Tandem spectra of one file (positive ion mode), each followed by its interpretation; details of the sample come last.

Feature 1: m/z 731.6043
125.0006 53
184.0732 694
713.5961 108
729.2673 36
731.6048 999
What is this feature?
sphingomyelin; SM 36:1;O2; C41H83N2O6P; [M+H]+. Sum composition; the individual chains are not resolved. tR 6.6 min.
Peaks: 125.0006: C2H6O4P+ | 184.0732: C5H15NO4P+ | 713.5961: C41H82N2O5P+ loss of H2O | 731.6048: precursor

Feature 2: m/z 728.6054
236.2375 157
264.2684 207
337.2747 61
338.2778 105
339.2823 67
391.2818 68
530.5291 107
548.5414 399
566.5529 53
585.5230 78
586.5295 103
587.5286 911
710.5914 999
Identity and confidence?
Likely formula C42H81NO8 ([M+H]+, ion C42H82NO8+). Likely class: Sphingolipids. tR 6.8 min.
Peaks: 236.2375: C16H30N+ | 264.2684: C18H34N+ | 337.2747: C21H37O3+ | 530.5291: C36H68NO+ | 548.5414: C36H70NO2+ | 566.5529: C36H72NO3+ | 585.5230: C39H69O3+ | 586.5295: C39H70O3+• | 710.5914: C42H80NO7+ loss of H2O

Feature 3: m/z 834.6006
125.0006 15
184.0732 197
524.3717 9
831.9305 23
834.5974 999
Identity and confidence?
phosphatidylcholine; PC 40:6; C48H84NO8P; [M+H]+. tR 6.9 min.
Peaks: 125.0006: C2H6O4P+ | 184.0732: C5H15NO4P+ | 834.5974: precursor

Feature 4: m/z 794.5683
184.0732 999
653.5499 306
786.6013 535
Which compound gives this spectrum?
Composition C45H81NO8P+; not identified further. tR 7.1 min.
Peaks: 184.0732: C5H15NO4P+ | 653.5499: C43H73O4+

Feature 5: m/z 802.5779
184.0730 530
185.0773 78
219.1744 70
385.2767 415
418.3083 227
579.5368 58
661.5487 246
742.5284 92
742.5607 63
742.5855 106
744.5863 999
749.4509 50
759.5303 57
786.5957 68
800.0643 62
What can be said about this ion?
The ion is best explained as C47H81NO7P+. tR 7.3 min.
Peaks: 184.0730: C5H15NO4P+ | 219.1744: C15H23O+ | 385.2767: C28H35N+• | 579.5368: C37H71O4+ | 759.5303: C45H76O7P+ loss of C2H5N

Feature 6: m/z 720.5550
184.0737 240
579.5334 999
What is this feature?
Composition C39H79NO8P+; not identified further. Likely class: Glycerophospholipids. tR 7.8 min.
Peaks: 184.0737: C5H15NO4P+ | 579.5334: C37H71O4+

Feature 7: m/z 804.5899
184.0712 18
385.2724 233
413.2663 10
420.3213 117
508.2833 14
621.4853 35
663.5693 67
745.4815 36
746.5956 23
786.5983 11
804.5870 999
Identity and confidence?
Composition C47H83NO7P+; not identified further. Likely class: Glycerophospholipids. tR 7.8 min.
Peaks: 420.3213: C22H47NO4P+ | 508.2833: C27H43NO6P+ | 804.5870: precursor

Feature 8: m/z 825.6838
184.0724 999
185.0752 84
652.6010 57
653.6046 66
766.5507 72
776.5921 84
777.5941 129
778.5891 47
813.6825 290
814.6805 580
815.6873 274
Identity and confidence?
The ion is best explained as C48H94N2O6P+. tR 7.9 min.
Peaks: 184.0724: C5H15NO4P+

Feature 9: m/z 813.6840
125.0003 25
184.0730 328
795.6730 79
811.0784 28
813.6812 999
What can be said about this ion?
Level 3: SM 42:2;O2 | C47H93N2O6P | [M+H]+. tR 7.9 min.
Peaks: 125.0003: C2H6O4P+ | 184.0730: C5H15NO4P+ | 795.6730: C47H92N2O5P+ loss of H2O | 813.6812: precursor

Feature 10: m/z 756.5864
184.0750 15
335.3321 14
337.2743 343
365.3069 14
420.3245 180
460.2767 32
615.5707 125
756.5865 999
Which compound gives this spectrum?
Likely formula C43H82NO7P ([M+H]+, ion C43H83NO7P+). tR 7.9 min.
Peaks: 184.0750: C12H10NO+ | 335.3321: C23H43O+ | 337.2743: C21H37O3+ | 365.3069: C23H41O3+ | 420.3245: C22H47NO4P+ | 615.5707: C41H75O3+ | 756.5865: precursor

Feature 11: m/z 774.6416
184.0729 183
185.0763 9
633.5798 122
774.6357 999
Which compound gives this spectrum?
[M+H]+ of PC O-36:1, C44H88NO7P. tR 7.9 min.
Peaks: 184.0729: C5H15NO4P+ | 633.5798: C41H77O4+ | 774.6357: precursor

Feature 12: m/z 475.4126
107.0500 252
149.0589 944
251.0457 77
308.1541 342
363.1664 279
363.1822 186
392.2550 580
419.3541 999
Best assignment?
Likely formula C31H54O3 ([M+H]+, ion C31H55O3+). Likely class: Fatty Acyls. tR 8.2 min.
Possible structures for C31H54O3 [M+H]+ (probability): octadecyl 3-(3-tert-butyl-4-hydroxyphenyl)propanoate, CCCCCCCCCCCCCCCCCCOC(=O)CCc1ccc(O)c(C(C)(C)C)c1: 0.46 | tetradecyl 3-(3,5-ditert-butyl-4-hydroxyphenyl)propanoate, CCCCCCCCCCCCCCOC(=O)CCc1cc(C(C)(C)C)c(O)c(C(C)(C)C)c1: 0.10 | octadecyl 3-(3-butan-2-yl-4-hydroxyphenyl)propanoate, CCCCCCCCCCCCCCCCCCOC(=O)CCc1ccc(O)c(C(C)CC)c1: 0.07 | octadecyl 3-(2-tert-butyl-4-hydroxyphenyl)propanoate, CCCCCCCCCCCCCCCCCCOC(=O)CCc1ccc(O)cc1C(C)(C)C: 0.06 | CC(C)CCCCCCCCCCCOC(=O)CCc1cc(C(C)(C)C)c(O)c(C(C)(C)C)c1: 0.03 | something else: 0.28
Peaks: 107.0500: C7H7O+ | 149.0589: C9H9O2+ | 419.3541: C27H47O3+ loss of C4H8

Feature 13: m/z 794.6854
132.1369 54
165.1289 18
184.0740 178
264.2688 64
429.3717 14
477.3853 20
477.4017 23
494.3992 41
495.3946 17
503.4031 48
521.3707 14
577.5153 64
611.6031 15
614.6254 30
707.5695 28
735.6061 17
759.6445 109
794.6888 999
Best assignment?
No confident match or formula. tR 8.4 min.

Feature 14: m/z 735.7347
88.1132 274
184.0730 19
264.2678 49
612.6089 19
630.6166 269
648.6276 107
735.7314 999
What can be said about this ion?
No confident match or formula. tR 8.4 min.

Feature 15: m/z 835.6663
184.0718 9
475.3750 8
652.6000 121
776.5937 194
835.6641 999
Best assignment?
[M+Na]+ of SM 42:2;O2, C47H93N2O6P. tR 8.4 min.
Peaks: 776.5937: C44H84NNaO6P+ loss of C3H9N | 835.6641: precursor

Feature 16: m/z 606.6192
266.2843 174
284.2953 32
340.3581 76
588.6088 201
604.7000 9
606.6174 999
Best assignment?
Composition C40H80NO2+; not identified further. Likely class: Sphingolipids. tR 8.6 min.
Peaks: 266.2843: C18H36N+ | 284.2953: C18H38NO+ | 340.3581: C22H46NO+ | 588.6088: C40H78NO+ loss of H2O | 606.6174: precursor

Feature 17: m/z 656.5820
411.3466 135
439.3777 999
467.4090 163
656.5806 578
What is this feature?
Ion formula probably C39H78NO6+. tR 8.6 min.
Peaks: 411.3466: C25H47O4+ | 439.3777: C27H51O4+ | 467.4090: C29H55O4+ | 656.5806: precursor

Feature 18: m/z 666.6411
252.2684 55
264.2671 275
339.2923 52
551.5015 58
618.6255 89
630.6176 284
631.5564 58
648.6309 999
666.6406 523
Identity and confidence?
[M+H]+ of Cer 42:1;O3, C42H83NO4. tR 8.7 min.
Peaks: 252.2684: C17H34N+ | 264.2671: C18H34N+ | 551.5015: C35H67O4+ | 630.6176: C42H80NO2+ loss of 2 H2O | 648.6309: C42H82NO3+ loss of H2O | 666.6406: precursor

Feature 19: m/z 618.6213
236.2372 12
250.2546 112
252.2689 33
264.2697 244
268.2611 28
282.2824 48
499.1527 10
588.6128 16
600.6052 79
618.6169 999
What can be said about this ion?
Composition C41H80NO2+; not identified further. tR 8.7 min.
Peaks: 236.2372: C16H30N+ | 252.2689: C17H34N+ | 264.2697: C18H34N+ | 600.6052: C41H78NO+ loss of H2O | 618.6169: precursor

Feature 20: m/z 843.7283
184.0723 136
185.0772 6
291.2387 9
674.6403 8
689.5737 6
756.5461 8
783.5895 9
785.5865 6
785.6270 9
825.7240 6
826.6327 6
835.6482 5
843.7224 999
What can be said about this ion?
Fragments are those of a sphingomyelin. Mass fits SM 44:1;O2, C49H99N2O6P, as [M+H]+. tR 9.0 min.
Peaks: 184.0723: C5H15NO4P+ | 825.7240: C49H98N2O5P+ loss of H2O | 843.7224: precursor

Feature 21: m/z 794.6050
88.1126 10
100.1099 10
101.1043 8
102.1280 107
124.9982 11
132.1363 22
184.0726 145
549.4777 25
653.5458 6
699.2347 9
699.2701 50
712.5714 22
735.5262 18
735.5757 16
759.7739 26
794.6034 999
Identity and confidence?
Likely formula C46H84NO7P ([M+H]+, ion C46H85NO7P+). Likely class: Glycerophospholipids. tR 9.1 min.
Peaks: 88.1126: C5H14N+ | 102.1280: C6H16N+ | 184.0726: C5H15NO4P+ | 794.6034: precursor

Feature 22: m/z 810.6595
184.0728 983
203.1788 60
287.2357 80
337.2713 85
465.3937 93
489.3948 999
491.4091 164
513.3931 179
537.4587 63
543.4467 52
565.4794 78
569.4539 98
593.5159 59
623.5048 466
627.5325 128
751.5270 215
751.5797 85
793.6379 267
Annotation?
Level 3: TG 48:7 | C51H84O6 | [M+NH4]+. Only the total of carbons and double bonds is known. tR 9.1 min.
Peaks: 203.1788: C15H23+ | 287.2357: C20H31O+ | 465.3937: C29H53O4+ | 489.3948: C31H53O4+ | 491.4091: C31H55O4+ | 513.3931: C33H53O4+ | 565.4794: C35H65O5+ | 569.4539: C37H61O4+ | 593.5159: C37H69O5+ | 623.5048: C41H67O4+ | 627.5325: C41H71O4+ | 793.6379: C51H85O6+ loss of NH3

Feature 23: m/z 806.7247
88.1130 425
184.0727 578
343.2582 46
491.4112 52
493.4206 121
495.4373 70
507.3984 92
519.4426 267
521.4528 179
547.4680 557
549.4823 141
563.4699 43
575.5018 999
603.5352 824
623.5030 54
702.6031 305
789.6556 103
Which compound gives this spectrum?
The ion is best explained as C50H96NO6+. tR 9.2 min.
Peaks: 88.1130: C5H14N+ | 184.0727: C9H12O4+• | 491.4112: C31H55O4+ | 519.4426: C33H59O4+ | 563.4699: C35H63O5+ | 575.5018: C37H67O4+ | 603.5352: C39H71O4+

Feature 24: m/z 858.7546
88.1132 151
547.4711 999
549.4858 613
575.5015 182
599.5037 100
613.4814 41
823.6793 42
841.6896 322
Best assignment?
Composition C54H100NO6+; not identified further. Likely class: Glycerolipids. tR 9.4 min.
Peaks: 547.4711: C35H63O4+ | 549.4858: C35H65O4+ | 575.5015: C37H67O4+ | 599.5037: C39H67O4+

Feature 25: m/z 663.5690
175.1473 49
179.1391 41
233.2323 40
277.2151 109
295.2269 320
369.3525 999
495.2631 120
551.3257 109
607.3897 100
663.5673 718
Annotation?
Composition C45H75O3+; not identified further. Another ion of the same compound would help confirm this. tR 9.4 min.
Peaks: 175.1473: C13H19+ | 277.2151: C18H29O2+ | 295.2269: C18H31O3+ | 369.3525: C27H45+ | 663.5673: precursor

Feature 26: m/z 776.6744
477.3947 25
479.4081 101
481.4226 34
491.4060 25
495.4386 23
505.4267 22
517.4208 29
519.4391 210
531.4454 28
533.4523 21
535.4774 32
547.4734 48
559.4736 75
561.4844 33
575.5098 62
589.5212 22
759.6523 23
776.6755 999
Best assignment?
Composition C48H90NO6+; not identified further. Likely class: Glycerolipids. tR 9.5 min.
Peaks: 477.3947: C30H53O4+ | 479.4081: C30H55O4+ | 481.4226: C30H57O4+ | 495.4386: C31H59O4+ | 505.4267: C32H57O4+ | 519.4391: C33H59O4+ | 547.4734: C35H63O4+ | 559.4736: C36H63O4+ | 561.4844: C36H65O4+ | 589.5212: C38H69O4+ | 759.6523: C48H87O6+ loss of NH3 | 776.6755: precursor

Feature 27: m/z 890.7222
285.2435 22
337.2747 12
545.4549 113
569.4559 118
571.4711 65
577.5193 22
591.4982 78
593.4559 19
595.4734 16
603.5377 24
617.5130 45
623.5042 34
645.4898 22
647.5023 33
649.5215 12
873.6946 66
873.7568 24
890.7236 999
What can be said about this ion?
Composition C57H96NO6+; not identified further. Likely class: Glycerolipids. tR 9.6 min.
Peaks: 285.2435: C17H33O3+ | 337.2747: C21H37O3+ | 545.4549: C35H61O4+ | 569.4559: C37H61O4+ | 571.4711: C37H63O4+ | 577.5193: C37H69O4+ | 591.4982: C37H67O5+ | 593.4559: C39H61O4+ | 595.4734: C39H63O4+ | 617.5130: C39H69O5+ | 623.5042: C41H67O4+ | 645.4898: C43H65O4+ | 647.5023: C43H67O4+ | 649.5215: C43H69O4+ | 873.6946: C57H93O6+ loss of NH3 | 890.7236: precursor

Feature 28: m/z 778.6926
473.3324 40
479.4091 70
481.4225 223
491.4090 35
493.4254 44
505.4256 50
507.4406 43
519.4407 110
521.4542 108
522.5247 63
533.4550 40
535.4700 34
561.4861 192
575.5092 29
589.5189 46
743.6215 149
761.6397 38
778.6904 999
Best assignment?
Composition C48H92NO6+; not identified further. Likely class: Glycerolipids. tR 9.7 min.
Peaks: 479.4091: C30H55O4+ | 481.4225: C30H57O4+ | 491.4090: C31H55O4+ | 493.4254: C31H57O4+ | 505.4256: C32H57O4+ | 507.4406: C32H59O4+ | 519.4407: C33H59O4+ | 521.4542: C33H61O4+ | 522.5247: C34H68NO2+ | 533.4550: C34H61O4+ | 535.4700: C34H63O4+ | 561.4861: C36H65O4+ | 589.5189: C38H69O4+ | 778.6904: precursor

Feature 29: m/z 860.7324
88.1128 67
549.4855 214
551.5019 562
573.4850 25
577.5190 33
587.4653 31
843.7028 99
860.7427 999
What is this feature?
Likely formula C53H94O7 ([M+NH4]+, ion C53H98NO7+). tR 9.7 min.
Peaks: 549.4855: C35H65O4+ | 551.5019: C35H67O4+ | 573.4850: C37H65O4+ | 577.5190: C37H69O4+ | 587.4653: C37H63O5+ | 843.7028: C53H95O7+ loss of NH3 | 860.7427: precursor

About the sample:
Source: Homo sapiens
Sample metadata: method: positive mode; material: postmortem serum; clinical group: Sudden Infant Death Syndrome
Dataset: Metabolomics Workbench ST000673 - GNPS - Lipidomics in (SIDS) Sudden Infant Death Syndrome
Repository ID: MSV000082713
